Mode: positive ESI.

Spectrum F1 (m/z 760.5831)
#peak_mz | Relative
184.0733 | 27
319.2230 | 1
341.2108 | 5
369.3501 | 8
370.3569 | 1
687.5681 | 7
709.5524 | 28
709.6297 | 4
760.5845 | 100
Fragments are those of a phosphatidylcholine. Mass fits PC 34:1, C42H82NO8P, as [M+H]+. Observed at 9.5 min.
Annotated peaks: 760.5845 C42H83NO8P+ (precursor); 687.5681 C40H80O6P+ (C2H3NO2 lost); 369.3501 C27H45+; 184.0733 C5H15NO4P+

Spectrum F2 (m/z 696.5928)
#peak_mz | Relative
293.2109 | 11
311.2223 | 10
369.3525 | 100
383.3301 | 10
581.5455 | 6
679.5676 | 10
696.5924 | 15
Likely formula C45H74O4 ([M+NH4]+, ion C45H78NO4+). Class: Steroids and steroid derivatives. (p = 0.98). Observed at 8.9 min.
Annotated peaks: 696.5924 C45H78NO4+ (precursor); 679.5676 C45H75O4+ (NH3 lost); 581.5455 C37H73O4+ (C8H5N lost); 383.3301 C27H43O+; 369.3525 C27H45+; 311.2223 C18H31O4+; 293.2109 C18H29O3+

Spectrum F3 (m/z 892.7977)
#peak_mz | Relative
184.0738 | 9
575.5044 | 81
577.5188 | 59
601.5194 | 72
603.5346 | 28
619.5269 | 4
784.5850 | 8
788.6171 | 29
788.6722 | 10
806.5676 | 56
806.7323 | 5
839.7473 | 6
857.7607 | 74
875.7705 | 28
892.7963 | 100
Likely formula C55H102O7 ([M+NH4]+, ion C55H106NO7+). Class: Glycerolipids. (p = 0.96). Observed at 9.5 min.
Annotated peaks: 892.7963 C55H106NO7+ (precursor); 875.7705 C55H103O7+ (NH3 lost); 857.7607 C55H101O6+ (H2O + NH3 lost); 839.7473 C55H99O5+ (2 H2O + NH3 lost); 806.7323 C54H96NO3+ (CH10O4 lost); 619.5269 C39H71O5+; 603.5346 C39H71O4+; 577.5188 C37H69O4+; 575.5044 C37H67O4+

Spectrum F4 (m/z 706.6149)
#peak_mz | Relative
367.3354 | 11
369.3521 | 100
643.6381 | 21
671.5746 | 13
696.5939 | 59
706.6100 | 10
Lipid CE 20:4;O (C47H76O3, [M+NH4]+); chains and positions are not fixed. (p = 0.91). Observed at 9.3 min.
Annotated peaks: 706.6100 C47H80NO3+ (precursor); 671.5746 C47H75O2+ (H2O + NH3 lost); 369.3521 C27H45+; 367.3354 C27H43+

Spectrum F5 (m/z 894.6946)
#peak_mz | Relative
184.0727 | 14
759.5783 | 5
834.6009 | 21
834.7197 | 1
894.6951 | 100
Fragments are those of a phosphatidylcholine. Mass fits PC 44:4, C52H96NO8P, as [M+H]+. Observed at 8.7 min.
Annotated peaks: 894.6951 C52H97NO8P+ (precursor); 184.0727 C5H15NO4P+

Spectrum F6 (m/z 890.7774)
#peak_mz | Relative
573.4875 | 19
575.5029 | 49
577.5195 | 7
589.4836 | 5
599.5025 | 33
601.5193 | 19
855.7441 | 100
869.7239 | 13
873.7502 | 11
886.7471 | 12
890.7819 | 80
Likely formula C55H100O7 ([M+NH4]+, ion C55H104NO7+). (p = 0.95). Observed at 9.2 min.
Annotated peaks: 890.7819 C55H104NO7+ (precursor); 873.7502 C55H101O7+ (NH3 lost); 855.7441 C55H99O6+ (H2O + NH3 lost); 601.5193 C39H69O4+; 589.4836 C37H65O5+; 577.5195 C37H69O4+; 575.5029 C37H67O4+; 573.4875 C37H65O4+

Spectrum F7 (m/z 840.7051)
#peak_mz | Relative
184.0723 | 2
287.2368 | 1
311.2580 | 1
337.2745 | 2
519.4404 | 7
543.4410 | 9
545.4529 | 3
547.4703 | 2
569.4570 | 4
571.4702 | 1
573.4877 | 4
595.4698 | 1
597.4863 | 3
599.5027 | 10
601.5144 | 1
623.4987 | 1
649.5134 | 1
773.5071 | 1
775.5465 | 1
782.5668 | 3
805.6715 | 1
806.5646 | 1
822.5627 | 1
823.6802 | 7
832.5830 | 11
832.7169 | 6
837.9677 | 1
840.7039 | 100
Lipid: TG 50:6 (C53H90O6, [M+NH4]+). Observed at 9.6 min.
Annotated peaks: 840.7039 C53H94NO6+ (precursor); 823.6802 C53H91O6+ (NH3 lost); 805.6715 C53H89O5+ (H2O + NH3 lost); 623.4987 C41H67O4+; 601.5144 C39H69O4+; 599.5027 C39H67O4+; 597.4863 C39H65O4+; 595.4698 C39H63O4+; 573.4877 C37H65O4+; 571.4702 C37H63O4+; 569.4570 C37H61O4+; 547.4703 C35H63O4+; 545.4529 C35H61O4+; 543.4410 C35H59O4+; 519.4404 C33H59O4+; 337.2745 C21H37O3+; 311.2580 C19H35O3+; 287.2368 C20H31O+

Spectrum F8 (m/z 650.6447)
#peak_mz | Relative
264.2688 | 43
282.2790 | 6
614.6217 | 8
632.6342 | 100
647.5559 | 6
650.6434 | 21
Level 3: Cer 18:1;O2/24:0 | C42H83NO3 | [M+H]+. Observed at 8.9 min.
Annotated peaks: 650.6434 C42H84NO3+ (precursor); 632.6342 C42H82NO2+ (H2O lost); 614.6217 C42H80NO+ (2 H2O lost); 282.2790 C18H36NO+; 264.2688 C18H34N+

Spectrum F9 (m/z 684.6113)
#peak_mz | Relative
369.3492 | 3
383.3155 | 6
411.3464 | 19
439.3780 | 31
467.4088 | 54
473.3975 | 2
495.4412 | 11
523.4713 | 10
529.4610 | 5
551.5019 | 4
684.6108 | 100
Level 3: TG 38:0 | C41H78O6 | [M+NH4]+. Sum composition; the individual chains are not resolved. Observed at 9.2 min.
Annotated peaks: 684.6108 C41H82NO6+ (precursor); 551.5019 C35H67O4+ (C6H15NO2 lost); 523.4713 C33H63O4+ (C8H19NO2 lost); 495.4412 C31H59O4+ (C10H23NO2 lost); 467.4088 C29H55O4+; 439.3780 C27H51O4+; 411.3464 C25H47O4+; 383.3155 C23H43O4+; 369.3492 C27H45+

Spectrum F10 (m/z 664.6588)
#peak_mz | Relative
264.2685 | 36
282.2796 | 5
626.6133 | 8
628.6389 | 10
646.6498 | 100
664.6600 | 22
Head-group and chain ions give ceramide: Cer 18:1;O2/25:0, C43H85NO3, [M+H]+. Double-bond positions are not determined. Observed at 9.1 min.
Annotated peaks: 664.6600 C43H86NO3+ (precursor); 646.6498 C43H84NO2+ (H2O lost); 628.6389 C43H82NO+ (2 H2O lost); 282.2796 C18H36NO+; 264.2685 C18H34N+

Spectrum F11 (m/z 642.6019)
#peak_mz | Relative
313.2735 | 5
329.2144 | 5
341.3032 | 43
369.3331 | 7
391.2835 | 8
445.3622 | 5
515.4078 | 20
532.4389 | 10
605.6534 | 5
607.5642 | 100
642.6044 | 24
DG 18:0_18:0, C39H76O5, [M+NH4]+; diacylglycerol by its class-specific fragments. Observed at 8.9 min.
Annotated peaks: 642.6044 C39H80NO5+ (precursor); 607.5642 C39H75O4+ (H2O + NH3 lost); 341.3032 C21H41O3+; 313.2735 C19H37O3+

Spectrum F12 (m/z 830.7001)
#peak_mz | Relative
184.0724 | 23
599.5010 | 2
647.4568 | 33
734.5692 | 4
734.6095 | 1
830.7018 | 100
[M+H]+ of PC O-40:1, C48H96NO7P (rule-based lipid annotation). Observed at 9.1 min.
Annotated peaks: 830.7018 C48H97NO7P+ (precursor); 734.6095 C41H85NO7P+ (C7H12 lost); 184.0724 C5H15NO4P+

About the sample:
Organism: Mus musculus
Treatment: maternal Mediterranean diet plus BPA
Material: plasma
Time: 10 months
Data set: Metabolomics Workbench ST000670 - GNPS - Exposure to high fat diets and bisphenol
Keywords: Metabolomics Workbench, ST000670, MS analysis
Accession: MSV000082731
